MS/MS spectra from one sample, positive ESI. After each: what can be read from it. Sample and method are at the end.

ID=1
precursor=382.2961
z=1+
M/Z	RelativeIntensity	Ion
81.071	2.9	C6H9+
85.028	22.4	C4H5O2+
86.033	0.9
95.084	0.7
97.102	1.6	C7H13+
105.068	0.8
109.101	7.1	C8H13+
110.106	1.2
121.102	1.3	C9H13+
123.116	5.0	C9H15+
125.130	0.8
129.079	0.9
137.133	0.7
139.113	2.7
144.103	3.0	C7H14NO2+
147.116	0.8
151.114	1.0
153.124	1.7
165.128	1.7	C11H17O+
171.063	1.5
175.144	0.7
177.165	0.8
203.179	2.5	C15H23+
211.099	0.9
221.192	0.9
241.144	3.1	C13H21O4+
251.104	0.7
253.143	1.0	C14H21O4+
255.163	3.8
256.172	1.0
267.161	3.5
307.165	0.7
323.227	1.4
365.313	0.7
366.320	0.9
382.297	100.0	C22H40NO4+ precursor
END
Composition C22H40NO4+; not identified further. Confidence 1.00. Retention 251 s.

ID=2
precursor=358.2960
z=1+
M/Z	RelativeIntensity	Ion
85.028	57.1	C4H5O2+
85.100	1.3
86.031	2.2
144.102	3.0	C7H14NO2+
163.075	1.8
197.191	4.5	C13H25O+
299.223	16.9
300.227	3.3
358.297	100.0	C20H40NO4+ precursor
END
Lipid: CAR 13:0 (C20H39NO4, [M+H]+). Retention 260 s.

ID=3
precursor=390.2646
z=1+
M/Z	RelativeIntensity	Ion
85.028	75.6	C4H5O2+
91.055	8.0	C7H7+
93.070	6.3	C7H9+
95.086	3.4	C7H11+
98.984	7.2
105.068	11.7
106.075	4.5
107.088	6.0
117.068	8.3
122.068	5.1
125.097	4.6	C8H13O+
131.088	3.4
133.067	7.3
135.115	6.6
141.071	5.7
158.056	3.8
169.104	8.6
174.994	5.8
183.064	6.2
201.168	7.2
213.171	3.8
215.025	3.4
235.144	4.3
237.079	3.4
248.111	4.2
261.122	8.8
329.002	5.8
331.194	34.1
333.112	3.5
333.192	4.0
336.685	4.2
357.207	3.4
365.173	4.0
374.210	4.9
388.266	4.0
390.265	100.0	C23H36NO4+ precursor
END
Composition C23H36NO4+; not identified further. Confidence 0.97. Retention 253 s.

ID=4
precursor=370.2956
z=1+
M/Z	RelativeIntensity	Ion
82.073	1.7
85.028	59.4	C4H5O2+
86.094	1.7
88.037	1.3
95.085	4.5	C7H11+
99.082	2.9
107.047	1.4
109.100	4.2	C8H13+
117.069	1.2
121.103	2.4
125.130	2.2
132.064	1.6
135.021	2.0
141.094	1.4
144.104	3.5
150.137	1.6
160.991	1.3
175.147	1.6
191.176	1.6
193.130	1.4
201.117	1.3
203.184	1.3
209.190	1.8
223.156	1.3
225.104	1.4
288.141	1.5
295.051	2.4
309.205	3.0
309.233	1.5
310.226	1.5
311.226	9.7
318.178	1.6
353.204	2.1
355.267	3.9
368.281	8.8
370.298	100.0	C21H40NO4+ precursor
END
Composition C21H40NO4+; not identified further. Confidence 1.00. Retention 261 s.

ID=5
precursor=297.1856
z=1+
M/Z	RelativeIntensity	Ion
79.053	29.2
81.070	21.7	C6H9+
83.086	18.1	C6H11+
85.028	100.0	C4H5O2+
86.033	13.9
88.039	11.4
91.053	18.0
92.059	9.4
93.069	36.4	C7H9+
95.085	51.4	C7H11+
105.034	10.1	C7H5O+
105.071	13.8
107.048	17.4	C7H7O+
107.084	23.7
109.102	39.0
117.068	9.6
119.085	15.5	C9H11+
121.101	31.3	C9H13+
122.027	9.8
123.083	10.4
127.113	12.8
130.087	10.5
131.084	15.6
133.103	10.7
135.118	17.6	C10H15+
144.103	23.4
145.067	16.7
149.134	14.8
162.111	36.0
177.164	44.0	C13H21+
188.122	11.2
202.140	10.5
245.157	12.3
260.212	9.8
279.229	15.5
295.193	9.6
END
Composition C20H25O2+; not identified further. Confidence 0.98. Retention 248 s.

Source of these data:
Species: Homo sapiens
Instrument: maXis
Study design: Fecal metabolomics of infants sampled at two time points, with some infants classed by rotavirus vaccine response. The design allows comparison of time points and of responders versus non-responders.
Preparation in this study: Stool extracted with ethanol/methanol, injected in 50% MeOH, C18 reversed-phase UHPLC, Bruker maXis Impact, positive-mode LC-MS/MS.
Recent antibiotic use: <6 months
Clinical group: rotavirus vaccine non-responder
Extract: ethanol extraction
Material: stool
Title: CMI - UVA Fecal Metabolomics 10.11.2018
Keywords: CMI, GNPS, Fecal, Metabolomics
Repository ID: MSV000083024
